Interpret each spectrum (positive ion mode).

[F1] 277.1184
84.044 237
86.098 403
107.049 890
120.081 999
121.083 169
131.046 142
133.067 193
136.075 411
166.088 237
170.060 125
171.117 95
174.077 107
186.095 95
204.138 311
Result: C14H17N2O4+; most likely C14H16N2O4 as [M+H]+. No structure assigned. RT = 158 s.
Structure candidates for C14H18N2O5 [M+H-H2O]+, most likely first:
  11% Glutamylphenylalanine, NC(CCC(=O)NC(Cc1ccccc1)C(=O)O)C(=O)O
  89% something else
Fragment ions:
  170.060 C11H8NO+ loss of C3H9NO3
  136.075 C8H10NO+ loss of C6H7NO3
  120.081 C8H10N+ loss of C6H7NO4
  107.049 C7H7O+ loss of C7H10N2O3
  84.044 C4H6NO+ loss of C10H11NO3

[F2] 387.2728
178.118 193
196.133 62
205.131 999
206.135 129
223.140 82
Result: Ion formula C20H36N4NaO2+; adduct and structure open. RT = 206 s.
Fragment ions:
  223.140 C10H20N2NaO2+ loss of C10H16N2
  205.131 C10H18N2NaO+ loss of C10H18N2O
  196.133 C11H18NO2+ loss of C9H18N3Na

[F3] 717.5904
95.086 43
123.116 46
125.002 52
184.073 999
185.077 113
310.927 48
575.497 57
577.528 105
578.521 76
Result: sphingomyelin; SM 35:1;O2; C40H81N2O6P; [M+H]+. Sum composition; the individual chains are not resolved. RT = 395 s.
Fragment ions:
  184.073 C5H15NO4P+
  123.116 C9H15+

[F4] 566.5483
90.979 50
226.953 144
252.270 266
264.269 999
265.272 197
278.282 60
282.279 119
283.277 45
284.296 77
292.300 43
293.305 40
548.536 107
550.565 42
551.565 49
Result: Cer 18:1;O2/18:0, C36H71NO3, [M+H]+; ceramide by its class-specific fragments. RT = 397 s.
Fragment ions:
  548.536 C36H70NO2+ loss of H2O
  292.300 C20H38N+
  282.279 C18H36NO+
  278.282 C19H36N+
  264.269 C18H34N+

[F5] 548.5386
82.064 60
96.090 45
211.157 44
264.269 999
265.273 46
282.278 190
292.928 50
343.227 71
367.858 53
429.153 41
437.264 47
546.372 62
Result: Cer 18:1;O2/18:0, C36H71NO3, [M+H-H2O]+; ceramide by its class-specific fragments. RT = 408 s.
Fragment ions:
  282.278 C18H36NO+
  264.269 C18H34N+

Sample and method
Source given for the study: multiple bacteria species
Instrument: maXis
Method: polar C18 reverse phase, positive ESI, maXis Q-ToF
Strain: Veillonella sp. 3_1_44
Extract: methanol
Material: bacterial culture
Time: 72 h anaerobic incubation
Medium: fecal culture medium with bile salts
Project: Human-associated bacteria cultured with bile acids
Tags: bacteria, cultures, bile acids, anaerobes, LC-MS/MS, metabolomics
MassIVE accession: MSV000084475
